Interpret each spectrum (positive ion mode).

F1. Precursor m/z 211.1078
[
MZ=105.0337; intensity=10; id=C7H5O+
MZ=124.0758; intensity=3
MZ=134.0600; intensity=4
MZ=140.0706; intensity=7; id=C7H10NO2+ (loss of C3H5NO)
MZ=149.0599; intensity=17; id=C9H9O2+ (loss of CH6N2O)
MZ=152.0707; intensity=100; id=C8H10NO2+ (loss of C2H5NO)
MZ=211.1081; intensity=32; id=C10H15N2O3+ precursor
]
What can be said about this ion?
Ion C10H15N2O3+, likely [M+H]+ of C10H14N2O3; structure open. Confidence 0.86. Retention 1.5 min.

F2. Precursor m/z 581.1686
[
MZ=157.0108; intensity=2; id=C4H6NaO5+
MZ=187.0577; intensity=8; id=C6H12NaO5+
MZ=285.0951; intensity=16; id=C11H18NaO7+
MZ=301.0892; intensity=11; id=C11H18NaO8+
MZ=317.7807; intensity=2
MZ=333.1171; intensity=2
MZ=375.1260; intensity=4; id=C14H24NaO10+
MZ=418.4835; intensity=2
MZ=435.1118; intensity=11; id=C15H24NaO13+
MZ=447.1486; intensity=12; id=C17H28NaO12+
MZ=465.1577; intensity=4; id=C17H30NaO13+
MZ=517.2324; intensity=2
MZ=581.1684; intensity=100; id=C21H34NaO17+ precursor
]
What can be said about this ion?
Ion C21H34NaO17+, likely [M+Na]+ of C21H34O17; structure open. Confidence 0.96. Retention 1.8 min.

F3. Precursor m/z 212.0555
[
MZ=89.0599; intensity=4
MZ=120.0445; intensity=4; id=C7H6NO+ (loss of C2H4O4)
MZ=132.0445; intensity=2
MZ=133.0858; intensity=2
MZ=150.0547; intensity=5; id=C8H8NO2+ (loss of CH2O3)
MZ=153.0547; intensity=3; id=C8H9O3+ (loss of CHNO2)
MZ=194.0450; intensity=60; id=C9H8NO4+ (loss of H2O)
MZ=195.1226; intensity=3
MZ=212.0555; intensity=100; id=C9H10NO5+ precursor
]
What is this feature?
Ion C9H10NO5+, likely [M+H]+ of C9H9NO5; structure open. Confidence 0.77. Retention 1.9 min.

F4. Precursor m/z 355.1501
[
MZ=111.0441; intensity=8; id=C6H7O2+
MZ=223.1082; intensity=8; id=C11H15N2O3+
MZ=235.1078; intensity=10; id=C12H15N2O3+
MZ=263.1023; intensity=3; id=C13H15N2O4+ (loss of C3H8O3)
MZ=273.1217; intensity=3
MZ=275.1396; intensity=3; id=C15H19N2O3+ (loss of CH4O4)
MZ=281.1135; intensity=51; id=C13H17N2O5+ (loss of C3H6O2)
MZ=291.1340; intensity=3; id=C15H19N2O4+ (loss of CH2O2 + H2O)
MZ=293.1494; intensity=21; id=C15H21N2O4+ (loss of CH2O3)
MZ=301.1183; intensity=3; id=C16H17N2O4+ (loss of 3 H2O)
MZ=309.1071; intensity=3
MZ=319.1287; intensity=15; id=C16H19N2O5+ (loss of 2 H2O)
MZ=320.1134; intensity=2; id=C16H18NO6+ (loss of H2O + NH3)
MZ=337.1025; intensity=8
MZ=337.1398; intensity=27; id=C16H21N2O6+ (loss of H2O)
MZ=338.0870; intensity=2
MZ=338.1261; intensity=5
MZ=355.1507; intensity=100; id=C16H23N2O7+ precursor
]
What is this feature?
Ion C16H23N2O7+, likely [M+H]+ of C16H22N2O7; structure open. Confidence 0.78. Retention 2.1 min.

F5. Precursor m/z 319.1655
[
MZ=134.0963; intensity=5; id=C9H12N+
MZ=153.0547; intensity=3
MZ=162.0912; intensity=4
MZ=180.1021; intensity=100; id=C10H14NO2+
MZ=198.1277; intensity=4
MZ=199.1357; intensity=6
MZ=255.1499; intensity=4
MZ=258.1495; intensity=30; id=C16H20NO2+ (loss of CH3NO2)
MZ=301.1186; intensity=4
MZ=301.1551; intensity=29; id=C17H21N2O3+ (loss of H2O)
MZ=319.1680; intensity=31; id=C17H23N2O4+ precursor
]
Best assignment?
Ion C17H23N2O4+, likely [M+H]+ of C17H22N2O4; structure open. Confidence 0.87. Retention 2.2 min.
Candidates for C17H22N2O4 [M+H]+, with the chance of each: Cc1c(C(=O)O)[nH]c(C(C)(C)c2[nH]c(C(=O)O)c(C)c2C)c1C: 15%; none of these: 85%

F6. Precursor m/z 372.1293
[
MZ=204.1019; intensity=8; id=C12H14NO2+
MZ=246.1117; intensity=10; id=C14H16NO3+
MZ=262.1078; intensity=24; id=C14H16NO4+
MZ=290.1031; intensity=5; id=C15H16NO5+ (loss of CH6O4)
MZ=291.0866; intensity=5; id=C15H15O6+ (loss of CH7NO3)
MZ=292.1183; intensity=7; id=C15H18NO5+ (loss of CH4O4)
MZ=294.0974; intensity=5; id=C14H16NO6+ (loss of C2H6O3)
MZ=308.1132; intensity=17; id=C15H18NO6+ (loss of CH2O2 + H2O)
MZ=318.0978; intensity=30; id=C16H16NO6+ (loss of 3 H2O)
MZ=319.0814; intensity=6; id=C16H15O7+ (loss of 2 H2O + NH3)
MZ=319.1186; intensity=5
MZ=326.1253; intensity=5
MZ=327.1557; intensity=5
MZ=336.1082; intensity=72; id=C16H18NO7+ (loss of 2 H2O)
MZ=337.0942; intensity=9
MZ=354.1187; intensity=100; id=C16H20NO8+ (loss of H2O)
MZ=355.1048; intensity=5
MZ=372.1303; intensity=8; id=C16H22NO9+ precursor
]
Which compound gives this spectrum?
Ion C16H22NO9+, likely [M+H]+ of C16H21NO9; structure open. Confidence 0.75. Retention 2.2 min.

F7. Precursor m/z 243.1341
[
MZ=81.0337; intensity=26; id=C5H5O+
MZ=94.0653; intensity=10; id=C6H8N+
MZ=95.0489; intensity=4; id=C6H7O+
MZ=97.0648; intensity=5; id=C6H9O+
MZ=100.1122; intensity=21; id=C6H14N+
MZ=108.0805; intensity=4; id=C7H10N+
MZ=110.0600; intensity=5; id=C6H8NO+
MZ=113.0707; intensity=5; id=C5H9N2O+
MZ=123.0916; intensity=6; id=C7H11N2+
MZ=125.0599; intensity=10; id=C7H9O2+
MZ=132.0809; intensity=19; id=C9H10N+
MZ=137.0710; intensity=19; id=C7H9N2O+
MZ=148.0758; intensity=6; id=C9H10NO+ (loss of C2H9NO3)
MZ=175.0871; intensity=7; id=C10H11N2O+ (loss of CH8O3)
MZ=193.0981; intensity=7; id=C10H13N2O2+ (loss of CH6O2)
MZ=211.1079; intensity=16; id=C10H15N2O3+ (loss of CH4O)
MZ=225.1238; intensity=28; id=C11H17N2O3+ (loss of H2O)
MZ=243.1344; intensity=100; id=C11H19N2O4+ precursor
]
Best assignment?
Ion C11H19N2O4+, likely [M+H]+ of C11H18N2O4; structure open. Confidence 0.86. Retention 2.2 min.

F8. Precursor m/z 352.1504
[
MZ=85.0286; intensity=39; id=C4H5O2+
MZ=95.0605; intensity=24; id=C5H7N2+
MZ=96.0446; intensity=27; id=C5H6NO+
MZ=97.0650; intensity=29; id=C6H9O+
MZ=113.0599; intensity=17; id=C6H9O2+
MZ=113.0710; intensity=34; id=C5H9N2O+
MZ=125.0711; intensity=42; id=C6H9N2O+
MZ=137.0712; intensity=19; id=C7H9N2O+
MZ=138.0549; intensity=23; id=C7H8NO2+
MZ=143.0704; intensity=31; id=C7H11O3+
MZ=155.0816; intensity=40; id=C7H11N2O2+
MZ=167.0815; intensity=26; id=C8H11N2O2+
MZ=173.0813; intensity=25; id=C8H13O4+
MZ=174.1127; intensity=100; id=C8H16NO3+
MZ=196.1084; intensity=30; id=C9H14N3O2+
MZ=197.0927; intensity=31; id=C9H13N2O3+
MZ=334.1388; intensity=46
MZ=335.1244; intensity=17; id=C16H19N2O6+ (loss of NH3)
]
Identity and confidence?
Ion formula C16H22N3O6+; adduct and structure open. Confidence 0.91. Retention 2.4 min.

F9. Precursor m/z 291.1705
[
MZ=226.1103; intensity=31; id=C14H14N2O+•
MZ=227.1189; intensity=5; id=C14H15N2O+ (loss of C2H8O2)
MZ=240.1260; intensity=34; id=C15H16N2O+•
MZ=255.1494; intensity=79; id=C16H19N2O+ (loss of 2 H2O)
MZ=273.1258; intensity=6
MZ=273.1600; intensity=100; id=C16H21N2O2+ (loss of H2O)
MZ=291.1723; intensity=25; id=C16H23N2O3+ precursor
]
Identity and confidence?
Ion C16H23N2O3+, likely [M+H]+ of C16H22N2O3; structure open. Confidence 0.78. Retention 2.6 min.

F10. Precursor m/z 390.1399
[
MZ=217.0860; intensity=25; id=C13H13O3+
MZ=219.1017; intensity=25; id=C13H15O3+
MZ=245.0806; intensity=29; id=C14H13O4+
MZ=245.1170; intensity=21; id=C15H17O3+
MZ=247.0966; intensity=23; id=C14H15O4+
MZ=263.0916; intensity=38; id=C14H15O5+
MZ=273.1115; intensity=23
MZ=291.0863; intensity=60; id=C15H15O6+ (loss of CH9NO4)
MZ=291.1223; intensity=34
MZ=309.0972; intensity=92; id=C15H17O7+ (loss of CH7NO3)
MZ=319.0814; intensity=35; id=C16H15O7+ (loss of H9NO3)
MZ=319.1176; intensity=43
MZ=327.1076; intensity=48; id=C15H19O8+ (loss of CH5NO2)
MZ=337.0917; intensity=97; id=C16H17O8+ (loss of 2 H2O + NH3)
MZ=337.1286; intensity=41
MZ=355.1019; intensity=100; id=C16H19O9+ (loss of H2O + NH3)
MZ=355.1394; intensity=33
MZ=373.1114; intensity=26
]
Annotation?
Ion C16H24NO10+, likely [M+NH4]+ of C16H20O10; structure open. Confidence 0.99. Retention 2.7 min.

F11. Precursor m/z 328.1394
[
MZ=124.0758; intensity=7; id=C7H10NO+
MZ=125.0599; intensity=7; id=C7H9O2+
MZ=152.0711; intensity=12; id=C8H10NO2+
MZ=166.0864; intensity=17; id=C9H12NO2+
MZ=192.1389; intensity=5; id=C12H18NO+
MZ=218.1178; intensity=15; id=C13H16NO2+
MZ=220.1335; intensity=19; id=C13H18NO2+
MZ=230.1174; intensity=5; id=C14H16NO2+ (loss of CH6O5)
MZ=236.1284; intensity=54; id=C13H18NO3+ (loss of C2H4O4)
MZ=248.1283; intensity=6; id=C14H18NO3+ (loss of CH4O4)
MZ=264.1232; intensity=50; id=C14H18NO4+ (loss of CH2O2 + H2O)
MZ=266.1394; intensity=9; id=C14H20NO4+ (loss of CH2O3)
MZ=292.1181; intensity=60; id=C15H18NO5+ (loss of 2 H2O)
MZ=293.1047; intensity=6
MZ=310.0946; intensity=5
MZ=310.1287; intensity=100; id=C15H20NO6+ (loss of H2O)
MZ=311.1195; intensity=9
MZ=328.1399; intensity=14; id=C15H22NO7+ precursor
]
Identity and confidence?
Ion C15H22NO7+, likely [M+H]+ of C15H21NO7; structure open. Confidence 0.84. Retention 2.8 min.
Candidates for C15H21NO7 [M+H]+, with the chance of each: Sesbanimide A, C=C1COC(O)(C2OCOC(C3CC(=O)NC(=O)C3)C2O)C1C: 7%; CC(=CC1OC(=O)C(C)C1O)C1CNC(C(=O)O)C1CC(=O)O: 4%; CC(=CCC(=O)C(C)C(=O)O)C1CNC(C(=O)O)C1CC(=O)O: 3%; none of these: 86%

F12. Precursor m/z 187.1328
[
MZ=81.0702; intensity=9; id=C6H9+
MZ=85.0650; intensity=4; id=C5H9O+
MZ=91.0543; intensity=4
MZ=93.0701; intensity=7; id=C7H9+ (loss of C3H10O3)
MZ=95.0494; intensity=8; id=C6H7O+ (loss of C4H12O2)
MZ=99.0442; intensity=38; id=C5H7O2+ (loss of C5H12O)
MZ=105.9350; intensity=4
MZ=107.0857; intensity=100; id=C8H11+ (loss of C2H8O3)
MZ=109.0651; intensity=13; id=C7H9O+ (loss of C3H10O2)
MZ=109.1014; intensity=9; id=C8H13+ (loss of C2H6O3)
MZ=123.1170; intensity=6; id=C9H15+ (loss of CH2O2 + H2O)
MZ=127.0755; intensity=5; id=C7H11O2+ (loss of C3H8O)
MZ=128.9510; intensity=4
MZ=137.0599; intensity=15
MZ=151.1119; intensity=53; id=C10H15O+ (loss of 2 H2O)
MZ=155.0704; intensity=8
MZ=163.9403; intensity=8
MZ=169.1223; intensity=14; id=C10H17O2+ (loss of H2O)
]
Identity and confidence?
Ion C10H19O3+, likely [M+H]+ of C10H18O3; structure open. Confidence 0.91. Retention 3.7 min.

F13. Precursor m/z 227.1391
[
MZ=83.0857; intensity=4
MZ=93.0701; intensity=4
MZ=95.0494; intensity=4
MZ=100.1121; intensity=100; id=C6H14N+
MZ=107.0857; intensity=5; id=C8H11+
MZ=109.0647; intensity=5; id=C7H9O+
MZ=121.1014; intensity=4
MZ=123.0805; intensity=5; id=C8H11O+
MZ=135.0806; intensity=5; id=C9H11O+ (loss of C2H8N2O2)
MZ=140.0707; intensity=35; id=C7H10NO2+ (loss of C4H9NO)
MZ=141.0545; intensity=7; id=C7H9O3+ (loss of C4H10N2)
MZ=149.0961; intensity=4; id=C10H13O+ (loss of CH6N2O2)
MZ=163.0757; intensity=4; id=C10H11O2+ (loss of CH8N2O)
MZ=181.0866; intensity=4
MZ=182.0812; intensity=7; id=C9H12NO3+ (loss of C2H7N)
MZ=191.1067; intensity=7
MZ=209.1173; intensity=5
MZ=209.1652; intensity=29
]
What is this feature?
Ion formula C11H19N2O3+; adduct and structure open. Confidence 0.99. Retention 3.9 min.

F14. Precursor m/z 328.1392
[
MZ=89.0600; intensity=14; id=C4H9O2+
MZ=140.1071; intensity=100; id=C8H14NO+
MZ=153.0185; intensity=14; id=C7H5O4+
MZ=171.0286; intensity=15; id=C7H7O5+
MZ=220.1334; intensity=14; id=C13H18NO2+
MZ=247.0962; intensity=18; id=C14H15O4+ (loss of CH7NO3)
MZ=247.1338; intensity=15
MZ=264.1240; intensity=13; id=C14H18NO4+ (loss of CH2O2 + H2O)
MZ=265.1080; intensity=15; id=C14H17O5+ (loss of CH5NO2)
MZ=275.0912; intensity=13; id=C15H15O5+ (loss of 2 H2O + NH3)
MZ=275.1274; intensity=19
MZ=292.1189; intensity=33; id=C15H18NO5+ (loss of 2 H2O)
MZ=293.1022; intensity=28; id=C15H17O6+ (loss of H2O + NH3)
MZ=293.1388; intensity=35
MZ=310.1293; intensity=22; id=C15H20NO6+ (loss of H2O)
MZ=311.1125; intensity=23; id=C15H19O7+ (loss of NH3)
MZ=311.1492; intensity=22
MZ=328.1381; intensity=16; id=C15H22NO7+ precursor
]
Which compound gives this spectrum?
Ion formula C15H22NO7+; adduct and structure open. Confidence 1.00. Retention 4.3 min.

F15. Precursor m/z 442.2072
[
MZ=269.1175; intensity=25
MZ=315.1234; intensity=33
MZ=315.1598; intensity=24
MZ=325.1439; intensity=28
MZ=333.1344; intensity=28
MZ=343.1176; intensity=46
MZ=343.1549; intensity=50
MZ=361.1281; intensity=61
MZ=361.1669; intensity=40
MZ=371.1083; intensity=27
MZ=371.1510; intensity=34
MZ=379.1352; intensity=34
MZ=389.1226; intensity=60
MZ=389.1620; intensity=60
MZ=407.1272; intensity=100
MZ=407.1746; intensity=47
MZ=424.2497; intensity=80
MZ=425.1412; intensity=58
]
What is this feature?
No confident match or formula. Retention 4.5 min.

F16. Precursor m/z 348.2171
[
MZ=80.0546; intensity=2
MZ=89.0599; intensity=13
MZ=109.0649; intensity=2; id=C7H9O+
MZ=124.1123; intensity=3; id=C8H14N+
MZ=133.0859; intensity=6
MZ=177.1121; intensity=3
MZ=203.1067; intensity=2; id=C13H15O2+
MZ=221.1174; intensity=2; id=C13H17O3+
MZ=249.1125; intensity=4; id=C14H17O4+ (loss of C6H13N)
MZ=267.1235; intensity=3
MZ=271.1551; intensity=3
MZ=285.1335; intensity=3
MZ=295.1182; intensity=4
MZ=295.1555; intensity=2
MZ=313.1283; intensity=6
MZ=316.1910; intensity=36; id=C19H26NO3+ (loss of CH4O)
MZ=330.1736; intensity=2
MZ=348.2178; intensity=100; id=C20H30NO4+ precursor
]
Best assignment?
Ion formula C20H30NO4+; adduct and structure open. Confidence 0.99. Retention 4.9 min.

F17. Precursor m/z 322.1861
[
MZ=87.0442; intensity=100; id=C4H7O2+
MZ=93.0698; intensity=9; id=C7H9+
MZ=105.0548; intensity=41; id=C4H9O3+
MZ=107.0857; intensity=9; id=C8H11+
MZ=138.0919; intensity=9
MZ=155.0704; intensity=39; id=C8H11O3+
MZ=171.1170; intensity=9; id=C13H15+
MZ=173.0813; intensity=46; id=C8H13O4+
MZ=191.0919; intensity=43; id=C8H15O5+
MZ=259.1187; intensity=15; id=C12H19O6+ (loss of C2H9NO)
MZ=276.1613; intensity=10
MZ=277.1551; intensity=91
MZ=286.1454; intensity=12
MZ=287.1293; intensity=12
MZ=304.1211; intensity=13
MZ=304.1559; intensity=37
MZ=304.1911; intensity=16
MZ=305.1398; intensity=22
]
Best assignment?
Ion C14H28NO7+, likely [M+NH4]+ of C14H24O7; structure open. Confidence 0.94. Retention 5.1 min.
Candidates for C14H24O7 [M+NH4]+, with the chance of each: CCOC(=O)CC(C)OC(=O)CC(C)OC(=O)CC(C)O: 17%; none of these: 83%

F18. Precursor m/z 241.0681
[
MZ=93.0699; intensity=5; id=C7H9+
MZ=95.0494; intensity=6; id=C6H7O+
MZ=99.0441; intensity=7; id=C5H7O2+
MZ=107.0854; intensity=9
MZ=109.0649; intensity=5; id=C7H9O+
MZ=111.0808; intensity=5; id=C7H11O+
MZ=121.1013; intensity=6
MZ=123.0807; intensity=6; id=C8H11O+
MZ=135.0806; intensity=6
MZ=149.0964; intensity=6
MZ=159.0654; intensity=30; id=C7H11O4+ (loss of C2H3NaO2)
MZ=163.1120; intensity=5
MZ=177.1278; intensity=5
MZ=181.0473; intensity=100; id=C7H10NaO4+ (loss of C2H4O2)
MZ=181.1221; intensity=5
MZ=205.1226; intensity=8
MZ=223.1324; intensity=13
MZ=241.0685; intensity=89; id=C9H14NaO6+ precursor
]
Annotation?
Ion formula C9H14NaO6+; adduct and structure open. Confidence 0.99. Retention 5.1 min.
Candidates for C9H14O6 [M+Na]+, with the chance of each: triacetin, CC(=O)OCC(COC(C)=O)OC(C)=O: 25%; none of these: 75%

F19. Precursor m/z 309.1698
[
MZ=81.0702; intensity=12; id=C6H9+
MZ=95.0857; intensity=14; id=C7H11+
MZ=97.0649; intensity=100; id=C6H9O+
MZ=105.0702; intensity=11; id=C8H9+
MZ=123.0802; intensity=19; id=C8H11O+
MZ=141.0913; intensity=14; id=C8H13O2+
MZ=145.1015; intensity=14; id=C11H13+
MZ=171.1172; intensity=13; id=C13H15+
MZ=189.1275; intensity=13; id=C13H17O+
MZ=217.1224; intensity=12; id=C14H17O2+ (loss of C3H8O3)
MZ=231.1379; intensity=12; id=C15H19O2+ (loss of C2H6O3)
MZ=245.1179; intensity=16; id=C15H17O3+ (loss of C2H8O2)
MZ=245.1543; intensity=15; id=C16H21O2+ (loss of CH2O2 + H2O)
MZ=259.1335; intensity=29; id=C16H19O3+ (loss of CH6O2)
MZ=273.1493; intensity=14; id=C17H21O3+ (loss of 2 H2O)
MZ=291.1242; intensity=15
MZ=291.1594; intensity=30; id=C17H23O4+ (loss of H2O)
MZ=309.1684; intensity=99; id=C17H25O5+ precursor
]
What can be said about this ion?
Ion formula C17H25O5+; adduct and structure open. Confidence 0.99. Retention 6.1 min.

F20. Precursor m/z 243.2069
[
MZ=95.0854; intensity=3
MZ=99.0918; intensity=40; id=C5H11N2+
MZ=100.0758; intensity=100; id=C5H10NO+
MZ=105.0701; intensity=3
MZ=117.1023; intensity=71; id=C5H13N2O+
MZ=121.1012; intensity=8; id=C9H13+
MZ=161.1326; intensity=7; id=C12H17+ (loss of CH10N2O2)
MZ=167.0890; intensity=4
MZ=169.1700; intensity=10; id=C10H21N2+ (loss of C3H6O2)
MZ=170.1542; intensity=26; id=C10H20NO+ (loss of C3H7NO)
MZ=179.1429; intensity=4; id=C12H19O+ (loss of CH8N2O)
MZ=187.1804; intensity=9; id=C10H23N2O+ (loss of C3H4O)
MZ=207.1383; intensity=4
MZ=225.1478; intensity=8
MZ=243.2070; intensity=24; id=C13H27N2O2+ precursor
]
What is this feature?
Ion C13H27N2O2+, likely [M+H]+ of C13H26N2O2; structure open. Confidence 0.98. Retention 6.5 min.

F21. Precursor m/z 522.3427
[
MZ=81.0703; intensity=3; id=C6H9+
MZ=91.0539; intensity=2; id=C7H7+
MZ=93.0700; intensity=4; id=C7H9+
MZ=107.0858; intensity=2
MZ=110.0965; intensity=54; id=C7H12N+
MZ=125.0962; intensity=2
MZ=133.1009; intensity=2
MZ=151.0756; intensity=2
MZ=171.1174; intensity=2
MZ=222.1586; intensity=2
MZ=430.3338; intensity=3
MZ=448.3435; intensity=6; id=C27H46NO4+ (loss of C2H2O3)
MZ=469.1793; intensity=2
MZ=486.3244; intensity=13
MZ=487.1968; intensity=2
MZ=504.3325; intensity=45; id=C29H46NO6+ (loss of H2O)
MZ=505.2054; intensity=2
MZ=522.3433; intensity=100; id=C29H48NO7+ precursor
]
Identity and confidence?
Ion formula C29H48NO7+; adduct and structure open. Confidence 1.00. Retention 6.6 min.

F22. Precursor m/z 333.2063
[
MZ=93.0702; intensity=7; id=C7H9+
MZ=157.1013; intensity=9; id=C12H13+
MZ=199.1488; intensity=9; id=C15H19+
MZ=211.1478; intensity=7; id=C16H19+
MZ=213.1282; intensity=14; id=C15H17O+
MZ=215.1438; intensity=17; id=C15H19O+
MZ=227.1436; intensity=11; id=C16H19O+
MZ=231.1383; intensity=17; id=C15H19O2+
MZ=245.1538; intensity=7; id=C16H21O2+ (loss of C4H8O2)
MZ=251.1804; intensity=16; id=C19H23+ (loss of CH6O4)
MZ=269.1900; intensity=42; id=C19H25O+ (loss of CH2O2 + H2O)
MZ=277.1434; intensity=21; id=C16H21O4+ (loss of C4H8)
MZ=287.2001; intensity=37; id=C19H27O2+ (loss of CH2O2)
MZ=291.1598; intensity=8; id=C17H23O4+ (loss of C3H6)
MZ=297.1851; intensity=10; id=C20H25O2+ (loss of 2 H2O)
MZ=315.1600; intensity=8
MZ=315.1954; intensity=88; id=C20H27O3+ (loss of H2O)
MZ=333.2069; intensity=100; id=C20H29O4+ precursor
]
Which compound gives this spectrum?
Ion formula C20H29O4+; adduct and structure open. Confidence 1.00. Retention 6.6 min.

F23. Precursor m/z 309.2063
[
MZ=93.0701; intensity=20; id=C7H9+
MZ=95.0854; intensity=32; id=C7H11+
MZ=97.0648; intensity=34; id=C6H9O+
MZ=101.0599; intensity=23; id=C5H9O2+
MZ=107.0854; intensity=19; id=C8H11+
MZ=111.0805; intensity=100; id=C7H11O+
MZ=113.0965; intensity=29; id=C7H13O+
MZ=119.0857; intensity=24; id=C9H11+
MZ=137.0961; intensity=35; id=C9H13O+
MZ=155.1068; intensity=87; id=C9H15O2+
MZ=159.1169; intensity=18; id=C12H15+
MZ=173.1326; intensity=18; id=C13H17+
MZ=215.1437; intensity=21; id=C15H19O+ (loss of C3H10O3)
MZ=273.1843; intensity=28; id=C18H25O2+ (loss of 2 H2O)
MZ=286.1330; intensity=24
MZ=291.1587; intensity=31
MZ=291.1952; intensity=57; id=C18H27O3+ (loss of H2O)
MZ=309.2063; intensity=74; id=C18H29O4+ precursor
]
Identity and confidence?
Ion formula C18H29O4+; adduct and structure open. Confidence 0.99. Retention 6.7 min.

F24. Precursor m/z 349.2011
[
MZ=115.0755; intensity=23; id=C6H11O2+
MZ=116.0789; intensity=14
MZ=161.0599; intensity=7; id=C10H9O2+
MZ=163.0756; intensity=5; id=C10H11O2+
MZ=225.1639; intensity=5; id=C17H21+
MZ=239.1797; intensity=6; id=C18H23+
MZ=243.1380; intensity=5; id=C16H19O2+
MZ=257.1539; intensity=6; id=C17H21O2+ (loss of C3H8O3)
MZ=257.1900; intensity=7; id=C18H25O+ (loss of C2H4O4)
MZ=267.1752; intensity=9; id=C19H23O+ (loss of CH6O4)
MZ=285.1842; intensity=29; id=C19H25O2+ (loss of CH2O2 + H2O)
MZ=289.1440; intensity=28; id=C17H21O4+ (loss of C3H8O)
MZ=303.1600; intensity=5; id=C18H23O4+ (loss of C2H6O)
MZ=303.1973; intensity=5
MZ=313.1802; intensity=9; id=C20H25O3+ (loss of 2 H2O)
MZ=331.1543; intensity=9
MZ=331.1904; intensity=100; id=C20H27O4+ (loss of H2O)
MZ=349.2004; intensity=34; id=C20H29O5+ precursor
]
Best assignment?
Ion C20H29O5+, likely [M+H]+ of C20H28O5; structure open. Confidence 0.94. Retention 6.8 min.

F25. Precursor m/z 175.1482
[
MZ=81.0701; intensity=13; id=C6H9+ (loss of C7H10)
MZ=91.0542; intensity=5; id=C7H7+ (loss of C6H12)
MZ=93.0699; intensity=3; id=C7H9+ (loss of C6H10)
MZ=95.0492; intensity=8
MZ=95.0856; intensity=12; id=C7H11+ (loss of C6H8)
MZ=105.0700; intensity=20; id=C8H9+ (loss of C5H10)
MZ=107.0853; intensity=7; id=C8H11+ (loss of C5H8)
MZ=119.0856; intensity=58; id=C9H11+ (loss of C4H8)
MZ=129.0700; intensity=21
MZ=131.0856; intensity=3
MZ=133.1013; intensity=67; id=C10H13+ (loss of C3H6)
MZ=147.0804; intensity=3
MZ=147.1169; intensity=14; id=C11H15+ (loss of C2H4)
MZ=175.1483; intensity=100; id=C13H19+ precursor
]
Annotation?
Ion formula C13H19+; adduct and structure open. Confidence 1.00. Retention 7.2 min.
Candidates for C13H20O [M+H-H2O]+, with the chance of each: 2,5,5-trimethyl-1,3,6,7-tetrahydronaphthalen-2-ol, CC1(O)CC=C2C(=CCCC2(C)C)C1: 12%; CC1=CC2=CC(O)CC(C)(C)C2CC1 (in silico): 3%; none of these: 85%

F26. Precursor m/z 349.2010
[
MZ=81.0702; intensity=12; id=C6H9+
MZ=95.0857; intensity=15; id=C7H11+
MZ=107.0855; intensity=10; id=C8H11+
MZ=109.0649; intensity=11; id=C7H9O+
MZ=109.1015; intensity=12; id=C8H13+
MZ=145.1010; intensity=13; id=C11H13+
MZ=187.1122; intensity=22; id=C13H15O+
MZ=201.1276; intensity=11; id=C14H17O+
MZ=285.1505; intensity=18
MZ=285.1851; intensity=100; id=C19H25O2+ (loss of CH2O2 + H2O)
MZ=295.2265; intensity=13
MZ=303.1609; intensity=12
MZ=303.1959; intensity=19; id=C19H27O3+ (loss of CH2O2)
MZ=304.1924; intensity=13
MZ=313.1797; intensity=22; id=C20H25O3+ (loss of 2 H2O)
MZ=331.1530; intensity=15
MZ=331.1910; intensity=41; id=C20H27O4+ (loss of H2O)
MZ=349.2004; intensity=73; id=C20H29O5+ precursor
]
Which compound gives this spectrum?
Ion C20H29O5+, likely [M+H]+ of C20H28O5; structure open. Confidence 0.91. Retention 7.2 min.

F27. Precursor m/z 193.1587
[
MZ=81.0701; intensity=5; id=C6H9+
MZ=91.0543; intensity=4; id=C7H7+
MZ=93.0700; intensity=19; id=C7H9+
MZ=95.0856; intensity=7; id=C7H11+ (loss of C6H10O)
MZ=105.0700; intensity=7; id=C8H9+ (loss of C5H12O)
MZ=107.0856; intensity=24; id=C8H11+ (loss of C5H10O)
MZ=109.0649; intensity=3
MZ=119.0492; intensity=13
MZ=119.0856; intensity=21; id=C9H11+ (loss of C4H10O)
MZ=120.0526; intensity=23
MZ=123.1169; intensity=4; id=C9H15+ (loss of C4H6O)
MZ=133.1012; intensity=37; id=C10H13+ (loss of C3H8O)
MZ=135.1169; intensity=100; id=C10H15+ (loss of C3H6O)
MZ=137.0961; intensity=5; id=C9H13O+ (loss of C4H8)
MZ=147.1169; intensity=6; id=C11H15+ (loss of C2H6O)
MZ=175.1483; intensity=46; id=C13H19+ (loss of H2O)
MZ=193.1591; intensity=20; id=C13H21O+ precursor
]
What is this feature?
Ion C13H21O+, likely [M+H]+ of C13H20O; structure open. Confidence 0.78. Retention 7.2 min.
Candidates for C13H20O [M+H]+, with the chance of each: Ionone, CC(=O)C=CC1C(C)=CCCC1(C)C: 9%; 1-(3-methyl-6-prop-1-en-2-ylcyclohex-2-en-1-yl)propan-2-one, C=C(C)C1CCC(C)=CC1CC(C)=O: 5%; pseudoionone, CC(=O)C=CC=C(C)CCC=C(C)C: 4%; none of these: 82%

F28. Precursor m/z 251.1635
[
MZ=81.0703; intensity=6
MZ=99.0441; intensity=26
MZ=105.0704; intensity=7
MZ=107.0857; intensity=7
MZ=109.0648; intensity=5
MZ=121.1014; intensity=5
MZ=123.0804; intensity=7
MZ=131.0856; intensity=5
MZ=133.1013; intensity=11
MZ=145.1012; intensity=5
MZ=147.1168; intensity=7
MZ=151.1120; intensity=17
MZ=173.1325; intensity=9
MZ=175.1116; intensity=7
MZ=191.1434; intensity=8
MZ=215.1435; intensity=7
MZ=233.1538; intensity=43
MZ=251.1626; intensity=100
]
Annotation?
Not annotated. Retention 7.3 min.

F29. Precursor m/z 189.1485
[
MZ=75.0444; intensity=37; id=C3H7O2+
MZ=87.0807; intensity=3
MZ=97.0649; intensity=35; id=C6H9O+ (loss of C4H12O2)
MZ=97.1013; intensity=6; id=C7H13+ (loss of C3H8O3)
MZ=115.0755; intensity=100; id=C6H11O2+ (loss of C4H10O)
MZ=115.1118; intensity=13; id=C7H15O+ (loss of C3H6O2)
MZ=119.0856; intensity=7; id=C9H11+ (loss of CH10O3)
MZ=133.1013; intensity=4
MZ=143.0856; intensity=3
MZ=147.1166; intensity=3
]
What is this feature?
Ion C10H21O3+, likely [M+H]+ of C10H20O3; structure open. Confidence 0.96. Retention 7.5 min.

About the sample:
Source given for the study: environmental samples
Mass spectrometer: Q Exactive
Study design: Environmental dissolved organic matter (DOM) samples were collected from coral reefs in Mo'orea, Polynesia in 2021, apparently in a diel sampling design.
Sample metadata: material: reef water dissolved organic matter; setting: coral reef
Dataset: Moorea2021 Diel PearlJam Recharge
MassIVE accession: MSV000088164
